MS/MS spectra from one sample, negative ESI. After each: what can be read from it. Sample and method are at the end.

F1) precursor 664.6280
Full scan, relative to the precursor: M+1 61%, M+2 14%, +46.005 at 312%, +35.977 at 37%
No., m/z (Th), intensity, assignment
1, 664.628, 100, C42H82NO4- (precursor)
2, 408.387, 54, C26H50NO2-
3, 420.386, 48, C27H50NO2-
4, 267.234, 47, C17H31O2-
5, 365.344, 33, C24H45O2-
6, 364.361, 20, C24H46NO-
7, 618.582, 15, 
8, 628.607, 12, C42H78NO2- (2 H2O lost)
9, 406.371, 11, C26H48NO2-
10, 634.618, 8, C41H80NO3- (CH2O lost)
11, 390.376, 6, C26H48NO-
12, 255.233, 6, C16H31O2-
13, 646.621, 5, 
14, 366.376, 4, C24H48NO-
15, 392.391, 4, C26H50NO-
16, 279.234, 3, C18H31O2-
17, 280.265, 3, C18H34NO-
18, 253.219, 3, C16H29O2-
19, 632.597, 2, 
20, 347.335, 2, 
21, 137.875, 2, 
22, 202.858, 2, 
Call: The ion is C42H82NO4-. Likely class: Sphingolipids. Estimated probability 0.97. tR 809 s. Collision energy 25.

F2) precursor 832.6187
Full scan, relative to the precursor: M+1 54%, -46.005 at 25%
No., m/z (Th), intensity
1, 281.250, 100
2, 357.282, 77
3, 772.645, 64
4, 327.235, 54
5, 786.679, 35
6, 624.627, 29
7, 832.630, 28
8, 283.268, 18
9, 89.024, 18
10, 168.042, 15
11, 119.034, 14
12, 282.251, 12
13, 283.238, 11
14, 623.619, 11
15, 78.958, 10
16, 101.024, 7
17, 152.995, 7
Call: Not annotated. tR 809 s. Collision energy 25.

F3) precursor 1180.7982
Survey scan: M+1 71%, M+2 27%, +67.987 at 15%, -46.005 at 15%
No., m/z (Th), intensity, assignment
1, 1134.795, 100, C60H112NO18- (CH2O2 lost)
2, 179.056, 87, C6H11O6-
3, 89.024, 70, 
4, 161.045, 66, C6H9O5-
5, 101.024, 61, 
6, 221.067, 51, C8H13O7-
7, 143.035, 43, C6H7O4-
8, 810.687, 36, C48H92NO8-
9, 113.024, 34, C5H5O3-
10, 119.034, 26, C4H7O4-
11, 263.079, 21, C10H15O8-
12, 648.633, 20, 
13, 972.738, 11, C54H102NO13-
14, 87.008, 9, 
15, 131.035, 8, C5H7O4-
16, 97.029, 7, C5H5O2-
17, 85.029, 6, 
18, 125.024, 6, 
19, 245.067, 6, C10H13O7-
20, 149.045, 5, C5H9O5-
21, 281.090, 5, 
22, 83.013, 4, 
23, 221.090, 4, 
24, 95.013, 4, 
25, 341.112, 4, 
26, 115.039, 3, 
27, 493.454, 3, 
28, 99.008, 2, 
Call: The ion is C61H114NO20-. Likely class: Sphingolipids. Estimated probability 0.98. tR 810 s. Collision energy 25.

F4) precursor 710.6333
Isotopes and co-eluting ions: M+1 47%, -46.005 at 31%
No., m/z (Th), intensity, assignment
1, 664.628, 100, C42H82NO4- (CH2O2 lost)
2, 408.386, 22, C26H50NO2-
3, 420.386, 18, C27H50NO2-
4, 267.234, 16, C17H31O2-
5, 365.344, 12, C24H45O2-
6, 634.615, 7, C41H80NO3- (C2H4O3 lost)
7, 628.605, 5, C42H78NO2- (CH6O4 lost)
8, 364.363, 4, 
9, 392.393, 3, 
10, 255.233, 3, 
11, 390.377, 3, 
12, 406.374, 3, 
13, 632.602, 2, 
14, 646.618, 2, 
15, 616.607, 2, 
Call: The ion is C43H84NO6-. Likely class: Sphingolipids. Estimated probability 1.00. tR 810 s. Collision energy 25.

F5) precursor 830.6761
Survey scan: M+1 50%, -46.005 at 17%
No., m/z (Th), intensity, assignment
1, 622.617, 100, C40H80NO3-
2, 784.670, 81, C46H90NO8- (CH2O2 lost)
3, 89.024, 50, 
4, 101.024, 41, 
5, 119.034, 35, 
6, 281.250, 34, C18H33O2-
7, 113.024, 24, 
8, 179.056, 14, C6H11O6-
9, 770.579, 9, 
10, 327.236, 8, 
11, 161.046, 7, C6H9O5-
12, 339.329, 7, 
13, 364.362, 6, 
14, 143.035, 6, C6H7O4-
15, 131.035, 4, C5H7O4-
16, 283.245, 4, 
17, 85.028, 3, 
18, 149.046, 3, 
19, 301.943, 3, 
20, 83.013, 3, 
21, 89.003, 2, 
Call: The ion is C47H92NO10-. Likely class: Sphingolipids. Estimated probability 0.99. tR 810 s. Collision energy 25.

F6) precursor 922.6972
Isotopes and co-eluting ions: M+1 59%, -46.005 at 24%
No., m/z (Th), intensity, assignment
1, 329.250, 100, C22H33O2-
2, 862.670, 59, C51H93NO7P- (C2H4O2 lost)
3, 303.234, 39, C20H31O2-
4, 112.985, 27, 
5, 550.428, 14, 
6, 532.418, 7, 
7, 525.080, 5, 
8, 580.393, 5, 
9, 669.576, 5, 
10, 285.258, 5, 
11, 163.824, 4, 
12, 725.653, 4, 
13, 550.332, 4, C30H49NO6P-
Call: The ion is C53H97NO9P-. Likely class: Glycerophospholipids. Estimated probability 0.97. tR 811 s. Collision energy 25.

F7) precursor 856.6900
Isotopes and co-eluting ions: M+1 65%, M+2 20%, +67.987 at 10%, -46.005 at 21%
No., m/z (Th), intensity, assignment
1, 648.632, 100, C42H82NO3-
2, 810.685, 77, C48H92NO8- (CH2O2 lost)
3, 89.024, 55, 
4, 101.024, 42, 
5, 119.034, 35, 
6, 113.024, 21, 
7, 179.055, 15, 
8, 161.046, 9, C6H9O5-
9, 143.035, 7, C6H7O4-
10, 390.376, 7, C26H48NO-
11, 365.345, 7, 
12, 85.029, 5, C4H5O2-
13, 616.604, 3, 
14, 131.035, 3, 
15, 301.893, 2, 
16, 630.612, 2, 
17, 591.031, 2, 
18, 824.764, 2, 
19, 347.334, 2, 
Call: The ion is C49H94NO10-. Estimated probability 0.99. tR 811 s. Collision energy 25.

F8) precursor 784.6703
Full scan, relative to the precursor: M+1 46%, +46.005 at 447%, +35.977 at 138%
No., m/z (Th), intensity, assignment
1, 622.617, 100, C40H80NO3- (C6H10O5 lost)
2, 89.024, 57, 
3, 101.024, 49, 
4, 784.668, 37, C46H90NO8- (precursor)
5, 119.034, 34, 
6, 281.249, 27, C18H33O2-
7, 113.024, 25, C5H5O3-
8, 179.056, 11, C6H11O6-
9, 309.282, 11, 
10, 337.314, 10, 
11, 364.360, 8, C24H46NO-
12, 339.327, 8, 
13, 161.045, 6, C6H9O5-
14, 143.035, 5, C6H7O4-
15, 253.219, 4, C16H29O2-
16, 590.595, 4, 
17, 85.028, 4, 
18, 338.318, 4, 
19, 131.035, 4, 
20, 95.013, 3, 
21, 192.806, 3, 
22, 315.657, 3, 
23, 83.013, 3, 
Call: C46H90NO8-; most likely C46H91NO8 as [M-H]-. No structure assigned. Likely class: Sphingolipids. Estimated probability 0.99. tR 812 s. Collision energy 25.

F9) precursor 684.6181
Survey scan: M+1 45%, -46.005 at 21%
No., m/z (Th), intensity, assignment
1, 638.612, 100, C40H80NO4- (CH2O2 lost)
2, 394.369, 21, C25H48NO2-
3, 382.371, 17, C24H48NO2-
4, 267.234, 16, C17H31O2-
5, 339.330, 12, 
6, 89.024, 10, 
7, 602.594, 4, 
8, 309.348, 4, 
9, 380.354, 4, C24H46NO2-
10, 212.923, 4, 
Call: The ion is C41H82NO6-. Likely class: Sphingolipids. Estimated probability 1.00. tR 813 s. Collision energy 25.

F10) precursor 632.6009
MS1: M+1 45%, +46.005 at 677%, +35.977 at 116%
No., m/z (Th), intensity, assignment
1, 632.601, 100, C41H78NO3- (precursor)
2, 376.360, 35, C25H46NO-
3, 390.376, 30, C26H48NO-
4, 602.590, 16, C40H76NO2- (CH2O lost)
5, 223.207, 11, C15H27O-
6, 237.223, 11, C16H29O-
7, 600.574, 10, C40H74NO2- (CH4O lost)
8, 263.239, 9, C18H31O-
9, 249.223, 9, C17H29O-
10, 350.344, 8, C23H44NO-
11, 364.360, 8, C24H46NO-
12, 347.333, 8, C24H43O-
13, 333.318, 7, C23H41O-
14, 584.579, 6, C40H74NO- (CH4O2 lost)
15, 365.344, 6, C24H45O2-
16, 351.328, 6, C23H43O2-
17, 392.355, 6, C25H46NO2-
18, 406.370, 5, C26H48NO2-
19, 266.250, 2, C17H32NO-
20, 252.234, 1, 
21, 298.275, 1, 
22, 284.261, 1, 
23, 268.266, 1, 
Call: The ion is C41H78NO3-. Likely class: Sphingolipids. Estimated probability 1.00. tR 813 s. Collision energy 25.

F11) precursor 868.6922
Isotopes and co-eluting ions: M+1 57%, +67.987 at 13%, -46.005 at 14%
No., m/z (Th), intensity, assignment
1, 822.687, 100, C49H92NO8- (CH2O2 lost)
2, 660.632, 99, C43H82NO3-
3, 89.024, 71, 
4, 101.024, 57, 
5, 119.034, 41, 
6, 113.024, 28, C5H5O3-
7, 179.057, 21, C6H11O6-
8, 304.239, 11, 
9, 303.234, 10, C20H31O2-
10, 143.035, 9, C6H7O4-
11, 161.045, 9, C6H9O5-
12, 305.243, 6, 
13, 301.956, 6, 
14, 419.702, 5, 
15, 767.032, 5, 
16, 689.008, 5, 
17, 426.942, 4, 
18, 636.734, 4, 
19, 131.035, 4, C5H7O4-
20, 379.361, 4, 
21, 262.060, 4, 
22, 533.648, 4, 
Call: The ion is C50H94NO10-. Estimated probability 0.99. tR 813 s. Collision energy 25.

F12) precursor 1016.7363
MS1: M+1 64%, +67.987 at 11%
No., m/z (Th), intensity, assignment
1, 281.250, 100, C18H33O2-
2, 956.722, 24, 
3, 467.392, 23, C32H51O2-
4, 253.218, 19, C16H29O2-
5, 174.955, 8, 
6, 246.930, 6, 
7, 168.043, 5, C4H11NO4P-
8, 277.159, 5, C13H26O4P-
9, 706.523, 5, 
10, 181.845, 5, 
11, 124.980, 5, 
Call: C59H103NO10P-; most likely C58H102NO8P as [M+HCOO]-. No structure assigned. Likely class: Glycerophospholipids. Estimated probability 0.96. tR 814 s. Collision energy 25.

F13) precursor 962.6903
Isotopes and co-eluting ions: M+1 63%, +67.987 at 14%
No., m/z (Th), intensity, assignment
1, 327.234, 100, C22H31O2-
2, 367.361, 77, 
3, 902.671, 59, 
4, 283.244, 36, C21H31-
5, 592.439, 12, C38H58NO4-
6, 174.957, 11, 
7, 224.070, 9, C7H15NO5P-
8, 793.954, 9, 
9, 217.832, 9, 
10, 168.043, 9, C4H11NO4P-
11, 668.466, 9, C37H67NO7P-
12, 951.524, 9, 
13, 562.545, 8, 
14, 438.387, 8, 
15, 110.917, 8, 
16, 212.975, 8, 
Call: Fragments are those of a phosphatidylcholine. Mass fits PC 22:6_24:0, C54H96NO8P, as [M+HCOO]-. tR 814 s. Collision energy 25.

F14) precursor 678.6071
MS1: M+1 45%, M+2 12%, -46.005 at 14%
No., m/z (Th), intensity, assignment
1, 632.601, 100, C41H78NO3- (CH2O2 lost)
2, 390.376, 12, C26H48NO-
3, 376.361, 11, 
4, 602.594, 8, 
5, 237.223, 5, C16H29O-
6, 139.036, 4, 
7, 249.222, 4, 
8, 347.333, 4, 
9, 365.349, 3, 
10, 359.207, 3, 
Call: The ion is C42H80NO5-. Likely class: Sphingolipids. Estimated probability 1.00. tR 817 s. Collision energy 25.

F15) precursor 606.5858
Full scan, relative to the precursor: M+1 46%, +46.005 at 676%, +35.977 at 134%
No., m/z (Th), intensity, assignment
1, 606.585, 100, C39H76NO3- (precursor)
2, 364.360, 36, C24H46NO-
3, 576.574, 13, C38H74NO2- (CH2O lost)
4, 378.375, 11, C25H48NO-
5, 249.223, 11, C17H29O-
6, 223.207, 11, C15H27O-
7, 350.345, 10, C23H44NO-
8, 338.344, 9, C22H44NO-
9, 574.560, 8, C38H72NO2- (CH4O lost)
10, 339.329, 7, 
11, 321.318, 7, C22H41O-
12, 380.354, 6, C24H46NO2-
13, 558.567, 5, 
14, 209.191, 4, C14H25O-
15, 237.223, 3, C16H29O-
16, 324.328, 3, C21H42NO-
17, 263.238, 3, C18H31O-
18, 325.311, 2, 
19, 353.342, 2, 
20, 235.206, 2, 
21, 335.334, 2, C23H43O-
22, 352.359, 2, C23H46NO-
23, 252.234, 2, C16H30NO-
24, 307.302, 1, 
25, 201.868, 1, 
26, 284.260, 1, 
27, 394.368, 1, 
28, 164.102, 1, 
Call: The ion is C39H76NO3-. Likely class: Sphingolipids. Estimated probability 1.00. tR 818 s. Collision energy 25.

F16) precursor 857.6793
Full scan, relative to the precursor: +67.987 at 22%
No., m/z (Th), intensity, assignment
1, 797.658, 100, C46H90N2O6P- (C2H4O2 lost)
2, 168.043, 21, C4H11NO4P-
3, 78.958, 5, O3P-
4, 301.903, 3, 
Call: [M+HCOO]- of SM 42:2;O2, C47H93N2O6P (rule-based lipid annotation). Sum composition; the individual chains are not resolved. tR 818 s. Collision energy 25.

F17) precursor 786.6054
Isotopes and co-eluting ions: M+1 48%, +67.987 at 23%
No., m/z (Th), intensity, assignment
1, 281.250, 100, C18H33O2-
2, 267.234, 37, C17H31O2-
3, 253.218, 28, C16H29O2-
4, 337.313, 16, C22H41O2-
5, 309.279, 13, 
6, 168.042, 12, 
7, 325.313, 11, C21H41O2-
8, 339.328, 10, C22H43O2-
9, 78.958, 7, 
10, 281.214, 5, C17H29O3-
11, 126.904, 5, 
12, 522.382, 4, 
13, 255.234, 3, 
14, 140.011, 3, 
15, 353.346, 3, 
16, 283.266, 3, 
17, 263.156, 2, 
18, 295.267, 2, 
Call: PE 39:1, C44H86NO8P, [M-H]-; phosphatidylethanolamine by its class-specific fragments. tR 819 s. Collision energy 25.

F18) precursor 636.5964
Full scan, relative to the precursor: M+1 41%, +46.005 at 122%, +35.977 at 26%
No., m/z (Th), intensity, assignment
1, 636.597, 100, C40H78NO4- (precursor)
2, 380.355, 7, C24H46NO2-
3, 588.573, 7, C39H74NO2- (CH4O2 lost)
4, 266.249, 6, C17H32NO-
5, 309.317, 6, C21H41O-
6, 355.323, 5, C22H43O3-
7, 604.580, 4, 
8, 408.384, 3, 
9, 618.588, 3, 
10, 178.998, 2, 
11, 237.224, 2, C16H29O-
12, 262.227, 2, 
13, 123.037, 2, 
Call: The ion is C40H78NO4-. Estimated probability 1.00. tR 821 s. Collision energy 25.

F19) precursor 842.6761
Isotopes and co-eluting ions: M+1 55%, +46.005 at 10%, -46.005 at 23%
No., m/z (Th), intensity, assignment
1, 634.617, 100, C41H80NO3-
2, 796.669, 97, C47H90NO8- (CH2O2 lost)
3, 89.024, 68, 
4, 101.024, 48, 
5, 119.034, 43, 
6, 113.024, 27, 
7, 179.056, 14, C6H11O6-
8, 143.034, 10, 
9, 161.045, 9, C6H9O5-
10, 378.375, 7, C25H48NO-
11, 353.345, 7, 
12, 85.029, 5, 
13, 131.034, 5, C5H7O4-
14, 352.361, 4, 
15, 149.045, 3, 
16, 604.607, 3, 
17, 171.007, 3, 
18, 394.372, 3, 
19, 263.239, 2, 
20, 586.611, 2, 
21, 306.968, 2, 
Call: The ion is C48H92NO10-. Estimated probability 0.99. tR 822 s. Collision energy 25.

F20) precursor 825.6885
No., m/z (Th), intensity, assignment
1, 825.689, 100, C48H94N2O6P- (precursor)
2, 168.043, 43, C4H11NO4P-
3, 78.958, 17, 
4, 281.250, 8, C18H33O2-
5, 757.600, 5, 
6, 282.253, 4, 
7, 338.314, 3, 
8, 337.313, 3, C22H41O2-
9, 309.282, 2, C20H37O2-
10, 310.285, 2, 
Call: C48H94N2O6P-; most likely C48H95N2O6P as [M-H]-. No structure assigned. Likely class: Sphingolipids. Estimated probability 0.93. tR 823 s. Collision energy 25.

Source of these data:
Species: Homo sapiens
Acquired on: ABI Sciex 6600 TripleTOF
Material: Cultured cells
Strain: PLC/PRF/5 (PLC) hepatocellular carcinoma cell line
Genotype: wild type
Run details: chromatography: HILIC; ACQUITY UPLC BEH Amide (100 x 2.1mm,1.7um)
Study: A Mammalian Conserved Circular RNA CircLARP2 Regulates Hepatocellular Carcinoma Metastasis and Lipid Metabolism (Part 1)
